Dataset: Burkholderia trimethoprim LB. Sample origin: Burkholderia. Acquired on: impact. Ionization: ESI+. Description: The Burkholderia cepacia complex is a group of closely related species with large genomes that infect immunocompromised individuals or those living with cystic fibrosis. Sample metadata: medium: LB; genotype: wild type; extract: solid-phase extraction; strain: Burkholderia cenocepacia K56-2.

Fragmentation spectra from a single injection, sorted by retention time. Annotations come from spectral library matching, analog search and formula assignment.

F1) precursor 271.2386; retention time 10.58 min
**Abundant** 99.0913 [C5H11N2+]
**Less abundant** 254.2342, 100.0985, 82.0650 [C5H8N+], 83.0728, 100.0757 [C5H10NO+], 253.2274 [C15H29N2O+], 155.1427 [C10H19O+], 85.0758 [C4H9N2+], 211.1803 [C12H23N2O+]
**Low abundance** 255.2393, 86.0597 [C4H8NO+], 235.2164 [C15H27N2+], 72.0806 [C4H10N+]
Best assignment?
Ion formula probably C15H31N2O2+. (p = 0.76)

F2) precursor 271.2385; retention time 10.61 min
**Abundant** 99.0915 [C5H11N2+]
**Less abundant** 254.2351, 100.0984, 82.0649 [C5H8N+], 83.0727, 85.0759 [C4H9N2+], 253.2278 [C15H29N2O+]
**Low abundance** 100.0756 [C5H10NO+], 211.1803 [C12H23N2O+], 155.1431 [C10H19O+], 117.1022 [C5H13N2O+], 255.2392, 235.2169 [C15H27N2+], 72.0806 [C4H10N+]
Identity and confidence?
Ion formula probably C15H31N2O2+. (p = 0.76)

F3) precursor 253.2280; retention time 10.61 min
**Abundant** 99.0915 [C5H11N2+], 253.2274 [C15H29N2O+ precursor]
**Less abundant** 83.0729, 100.0989, 82.0648 [C5H8N+], 235.2166 [C15H27N2+], 85.0758 [C4H9N2+]
**Low abundance** 237.2321, 127.0867 [C6H11N2O+], 72.0810 [C4H10N+], 84.0800 [C5H10N+], 172.1697 [C10H22NO+], 67.0415
What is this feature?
Ion formula probably C15H29N2O+. (p = 0.88)

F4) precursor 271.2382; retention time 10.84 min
**Abundant** 99.0916 [C5H11N2+], 112.0754 [C6H10NO+]
**Less abundant** 254.2351, 84.0444 [C4H6NO+], 98.0600 [C5H8NO+], 86.0601 [C4H8NO+], 88.0754 [C4H10NO+], 253.2275 [C15H29N2O+], 100.0981, 82.0650 [C5H8N+], 183.1620, 100.0754 [C5H10NO+], 255.2419, 73.0519
What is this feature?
Formula C15H30N2O2 ([M+H]+), rings plus double bonds: 2. No structure assigned.

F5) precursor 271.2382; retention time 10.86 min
**Abundant** 99.0915 [C5H11N2+], 112.0756 [C6H10NO+]
**Less abundant** 254.2344, 84.0441 [C4H6NO+], 86.0596 [C4H8NO+], 253.2271 [C15H29N2O+], 255.2416, 100.0981, 100.0754 [C5H10NO+], 88.0754 [C4H10NO+], 82.0652 [C5H8N+], 183.1616, 185.1769, 98.0600 [C5H8NO+]
Annotation?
C15H31N2O2+ fits the precursor and fragments; [M+H]+ of C15H30N2O2. Structure not assigned.

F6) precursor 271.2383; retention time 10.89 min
**Abundant** 99.0916 [C5H11N2+]
**Less abundant** 86.0601 [C4H8NO+], 254.2345, 84.0441 [C4H6NO+], 112.0756 [C6H10NO+], 100.0753 [C5H10NO+], 185.1769, 88.0755 [C4H10NO+], 253.2274 [C15H29N2O+], 255.2415, 82.0650 [C5H8N+], 100.0981, 183.1619, 73.0518
Best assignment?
Formula C15H30N2O2 ([M+H]+), rings plus double bonds: 2. No structure assigned.

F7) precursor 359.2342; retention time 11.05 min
**Abundant** 188.0705 [C11H10NO2+ from *C(Cc1c[nH]c2ccccc12)C(=O)O], 205.0972 [C11H13N2O2+ from *NC(Cc1c[nH]c2ccccc12)C(=O)O], 159.0916 [C10H11N2+ tryptophan immonium], 146.0598 [C9H8NO+]
**Less abundant** 189.0737, 359.2323 [C21H31N2O3+ precursor]
**Low abundance** 130.0655 [C9H8N+ indolylmethyl (quinolinium)], 132.0806 [C9H10N+ from *Cc1c[nH]c2ccccc12], 206.1007, 313.2286, 144.0809 [C10H10N+], 160.0942, 170.0603 [C11H8NO+], 118.0656 [C8H8N+ from *c1c[nH]c2ccccc12]
Which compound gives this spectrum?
C10:0 N-Acyl Tryptophan, C21H30N2O3, [M+H]+, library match (level 2). SMILES c1ccc2c(CC(NC(=O)CCCCCCCCC)C(=O)O)c[nH]c2c1

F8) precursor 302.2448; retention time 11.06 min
**Abundant** 185.1775, 272.2461, 86.0599 [C4H8NO+], 255.2437
**Less abundant** 100.0755 [C5H10NO+], 88.0756 [C4H10NO+], 73.0522, 142.1225 [C8H16NO+], 273.2495, 84.0807 [C5H10N+], 186.1812, 128.1067 [C7H14NO+]
**Low abundance** 87.0667, 242.2119 [C14H28NO2+]
What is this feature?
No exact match. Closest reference: Fragin, CCCCCCCC(=O)NCC(C(C)C)[N+]([O-])=NO ([M+H]+ 274.2125), shifted by +28.0313 (+C2H4). Formula C15H31N3O3, [M+H]+. Likely change: C2H4 more (chain two carbons longer, or two methyls).
